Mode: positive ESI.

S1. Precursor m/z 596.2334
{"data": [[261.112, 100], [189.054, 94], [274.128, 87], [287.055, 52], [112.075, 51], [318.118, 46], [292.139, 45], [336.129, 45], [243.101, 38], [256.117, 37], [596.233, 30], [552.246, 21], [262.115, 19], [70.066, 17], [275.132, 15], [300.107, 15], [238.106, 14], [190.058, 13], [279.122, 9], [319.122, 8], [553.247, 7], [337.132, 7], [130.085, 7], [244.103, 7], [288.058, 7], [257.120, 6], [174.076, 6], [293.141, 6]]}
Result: Ion C28H38NO13+, likely [M+H]+ of C28H37NO13; structure open. Estimated probability 0.91. Elutes at 3.9 min.
Assigned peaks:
- 70.066 = C4H8N+
- 112.075 = C6H10NO+
- 130.085 = C6H12NO2+
- 174.076 = C7H12NO4+
- 189.054 = C11H9O3+
- 238.106 = C12H16NO4+
- 243.101 = C15H15O3+
- 256.117 = C12H18NO5+
- 261.112 = C15H17O4+
- 274.128 = C12H20NO6+
- 279.122 = C15H19O5+
- 287.055 = C15H11O6+
- 292.139 = C12H22NO7+
- 300.107 = C13H18NO7+
- 318.118 = C13H20NO8+
- 336.129 = C13H22NO9+
- 596.233 = C28H38NO13+ (precursor)

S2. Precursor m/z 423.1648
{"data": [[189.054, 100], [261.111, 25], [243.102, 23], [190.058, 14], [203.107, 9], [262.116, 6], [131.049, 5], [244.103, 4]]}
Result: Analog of Columbianetin glucopyranoside (CC(C)(OC1OC(CO)C(O)C(O)C1O)C1Cc2c(ccc3ccc(=O)oc23)O1); mass difference +14.0157, +CH2. So [M+H]+ of C21H26O9. The formula is firmer than the structure. Elutes at 4.1 min.
Assigned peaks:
- 131.049 = C9H7O+
- 189.054 = C11H9O3+
- 243.102 = C15H15O3+
- 261.111 = C15H17O4+

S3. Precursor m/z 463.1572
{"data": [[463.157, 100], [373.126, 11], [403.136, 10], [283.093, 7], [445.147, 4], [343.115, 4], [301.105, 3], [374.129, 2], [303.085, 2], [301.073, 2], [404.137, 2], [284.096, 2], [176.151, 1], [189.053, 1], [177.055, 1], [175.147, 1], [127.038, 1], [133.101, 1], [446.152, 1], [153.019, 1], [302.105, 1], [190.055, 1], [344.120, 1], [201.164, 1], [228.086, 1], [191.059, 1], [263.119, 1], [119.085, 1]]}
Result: Ion C21H28NaO10+, likely [M+Na]+ of C21H28O10; structure open. Estimated probability 0.97. Elutes at 4.1 min.
Assigned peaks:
- 119.085 = C9H11+
- 127.038 = C6H7O3+
- 133.101 = C10H13+
- 175.147 = C13H19+
- 177.055 = C10H9O3+
- 201.164 = C15H21+
- 283.093 = C15H16NaO4+
- 301.105 = C15H18NaO5+
- 303.085 = C16H15O6+
- 343.115 = C17H20NaO6+
- 403.136 = C19H24NaO8+ (C2H4O2 lost)
- 445.147 = C21H26NaO9+ (H2O lost)
- 463.157 = C21H28NaO10+ (precursor)

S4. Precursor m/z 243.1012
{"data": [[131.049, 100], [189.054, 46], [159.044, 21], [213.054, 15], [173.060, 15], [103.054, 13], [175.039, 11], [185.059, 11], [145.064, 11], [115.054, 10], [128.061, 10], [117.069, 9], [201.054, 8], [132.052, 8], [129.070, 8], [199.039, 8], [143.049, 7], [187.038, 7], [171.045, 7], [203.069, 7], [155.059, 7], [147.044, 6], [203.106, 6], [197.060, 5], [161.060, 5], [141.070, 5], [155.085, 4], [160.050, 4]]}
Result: Ion formula C15H15O3+; adduct and structure open. Likely class: Coumarins and derivatives. Estimated probability 1.00. Elutes at 4.1 min.
Assigned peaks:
- 103.054 = C8H7+
- 115.054 = C9H7+
- 117.069 = C9H9+
- 129.070 = C10H9+
- 131.049 = C9H7O+
- 141.070 = C11H9+
- 143.049 = C10H7O+
- 145.064 = C10H9O+ (C5H6O2 lost)
- 147.044 = C9H7O2+ (C6H8O lost)
- 155.085 = C12H11+ (C3H4O3 lost)
- 159.044 = C10H7O2+ (C5H8O lost)
- 161.060 = C10H9O2+ (C5H6O lost)
- 173.060 = C11H9O2+ (C4H6O lost)
- 175.039 = C10H7O3+ (C5H8 lost)
- 185.059 = C12H9O2+ (C3H6O lost)
- 187.038 = C11H7O3+ (C4H8 lost)
- 189.054 = C11H9O3+ (C4H6 lost)
- 197.060 = C13H9O2+ (C2H6O lost)
- 199.039 = C12H7O3+ (C3H8 lost)
- 201.054 = C12H9O3+ (C3H6 lost)
- 203.069 = C12H11O3+ (C3H4 lost)
- 213.054 = C13H9O3+ (C2H6 lost)

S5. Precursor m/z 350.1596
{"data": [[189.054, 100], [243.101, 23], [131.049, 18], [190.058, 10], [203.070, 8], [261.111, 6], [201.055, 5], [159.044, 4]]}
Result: Ion formula C18H24NO6+; adduct and structure open. Estimated probability 0.99. Elutes at 3.9 min.
Assigned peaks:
- 131.049 = C9H7O+
- 159.044 = C10H7O2+
- 189.054 = C11H9O3+
- 201.055 = C12H9O3+
- 203.070 = C12H11O3+
- 243.101 = C15H15O3+
- 261.111 = C15H17O4+ (C3H7NO2 lost)

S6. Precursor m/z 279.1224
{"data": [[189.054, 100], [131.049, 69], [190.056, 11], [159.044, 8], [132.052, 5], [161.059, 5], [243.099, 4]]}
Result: C15H18O5, seen as [M+H]+. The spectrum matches Meranzin, COc1ccc2ccc(=O)oc2c1CC(O)C(C)(C)O (MSI level 2). (Phenylpropanoids and polyketides / Coumarins and derivatives). Elutes at 4.0 min.
Assigned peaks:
- 131.049 = C9H7O+
- 159.044 = C10H7O2+
- 161.059 = C10H9O2+
- 189.054 = C11H9O3+ (*Cc1c(OC)ccc2ccc(=O)oc12)

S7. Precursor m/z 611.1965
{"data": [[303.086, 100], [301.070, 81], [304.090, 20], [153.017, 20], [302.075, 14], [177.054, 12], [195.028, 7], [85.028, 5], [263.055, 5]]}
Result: Tentative: Hesperidin (C28H34O15, [M+H]+), COc1ccc(C2CC(=O)c3c(O)cc(OC4OC(COC5OC(C)C(O)C(O)C5O)C(O)C(O)C4O)cc3O2)cc1O, or a close isomer. Could also be Neohesperidin (COc1ccc(C2CC(=O)c3c(O)cc(OC4OC(CO)C(O)C(O)C4OC4OC(C)C(O)C(O)C4O)cc3O2)cc1O). Compound class: Phenylpropanoids and polyketides / Flavonoids. Elutes at 4.2 min.
Assigned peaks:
- 85.028 = C4H5O2+
- 153.017 = C7H5O4+
- 177.054 = C10H9O3+
- 195.028 = C9H7O5+
- 263.055 = C13H11O6+
- 301.070 = C16H13O6+
- 303.086 = C16H15O6+

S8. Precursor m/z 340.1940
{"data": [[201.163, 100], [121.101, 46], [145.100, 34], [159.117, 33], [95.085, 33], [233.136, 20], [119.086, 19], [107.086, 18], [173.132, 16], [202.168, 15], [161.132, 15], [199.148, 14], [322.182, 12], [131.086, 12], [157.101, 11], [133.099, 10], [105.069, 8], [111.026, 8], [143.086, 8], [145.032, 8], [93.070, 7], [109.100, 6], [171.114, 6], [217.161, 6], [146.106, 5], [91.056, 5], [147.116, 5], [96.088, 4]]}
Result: Ion formula C18H30NO3S+; adduct and structure open. Estimated probability 0.99. Elutes at 3.8 min.
Assigned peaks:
- 93.070 = C7H9+
- 95.085 = C7H11+
- 105.069 = C8H9+
- 107.086 = C8H11+
- 111.026 = C6H7S+
- 119.086 = C9H11+
- 121.101 = C9H13+
- 131.086 = C10H11+
- 143.086 = C11H11+
- 145.032 = C6H9O2S+
- 147.116 = C11H15+
- 157.101 = C12H13+
- 159.117 = C12H15+
- 161.132 = C12H17+
- 173.132 = C13H17+
- 199.148 = C15H19+
- 201.163 = C15H21+
- 217.161 = C12H25OS+
- 233.136 = C15H21S+

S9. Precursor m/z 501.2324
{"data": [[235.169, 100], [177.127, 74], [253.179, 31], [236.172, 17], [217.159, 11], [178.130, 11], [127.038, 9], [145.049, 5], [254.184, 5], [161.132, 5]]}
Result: Ion C24H37O11+, likely [M+H]+ of C24H36O11; structure open. Estimated probability 0.94. Elutes at 3.9 min.
Assigned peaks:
- 127.038 = C6H7O3+
- 145.049 = C6H9O4+
- 161.132 = C12H17+
- 177.127 = C12H17O+
- 217.159 = C15H21O+
- 235.169 = C15H23O2+
- 253.179 = C15H25O3+

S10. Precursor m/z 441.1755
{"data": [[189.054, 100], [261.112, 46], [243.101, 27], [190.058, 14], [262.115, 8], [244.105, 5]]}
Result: Ion C21H29O10+, likely [M+H]+ of C21H28O10; structure open. Estimated probability 0.99. Elutes at 4.0 min.
Assigned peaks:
- 189.054 = C11H9O3+
- 243.101 = C15H15O3+
- 261.112 = C15H17O4+
Ranked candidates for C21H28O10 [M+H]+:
- COc1ccc2ccc(=O)oc2c1CC(O)C(C)(C)OC1OC(CO)C(O)C(O)C1O, p=0.33
- something else, p=0.67

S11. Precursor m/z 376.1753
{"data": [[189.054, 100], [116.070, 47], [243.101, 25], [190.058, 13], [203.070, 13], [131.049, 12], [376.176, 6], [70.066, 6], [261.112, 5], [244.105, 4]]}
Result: Ion C20H26NO6+, likely [M+H]+ of C20H25NO6; structure open. Likely class: Coumarins and derivatives. Estimated probability 0.97. Elutes at 4.0 min.
Assigned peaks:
- 70.066 = C4H8N+
- 116.070 = C5H10NO2+
- 131.049 = C9H7O+
- 189.054 = C11H9O3+
- 203.070 = C12H11O3+
- 243.101 = C15H15O3+
- 261.112 = C15H17O4+
- 376.176 = C20H26NO6+ (precursor)

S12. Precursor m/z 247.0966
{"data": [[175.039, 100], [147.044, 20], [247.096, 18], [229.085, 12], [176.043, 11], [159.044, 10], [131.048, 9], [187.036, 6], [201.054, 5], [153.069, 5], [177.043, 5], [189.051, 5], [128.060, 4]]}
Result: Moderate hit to columbianetin, CC(C)(O)C1Cc2c(ccc3ccc(=O)oc23)O1; C14H14O4 as [M+H]+. The formula is firmer than the structure. Class: Phenylpropanoids and polyketides > Coumarins and derivatives. Elutes at 4.0 min.
Assigned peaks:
- 147.044 = C9H7O2+
- 159.044 = C10H7O2+ (C4H8O2 lost)
- 175.039 = C10H7O3+ (C4H8O lost)
- 201.054 = C12H9O3+ (C2H6O lost)
- 229.085 = C14H13O3+ (H2O lost)
- 247.096 = C14H15O4+ (precursor)

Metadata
Source given for the study: food metagenome
Instrument: maXis
This injection: material: food; method: C18 reverse phase, positive ESI, maXis Impact HD; extract: ethanol-water
Dataset: GFOP - Food - Plate1-26;28
Tags: Food, Global FoodOmics, GFOP, Beverage
MassIVE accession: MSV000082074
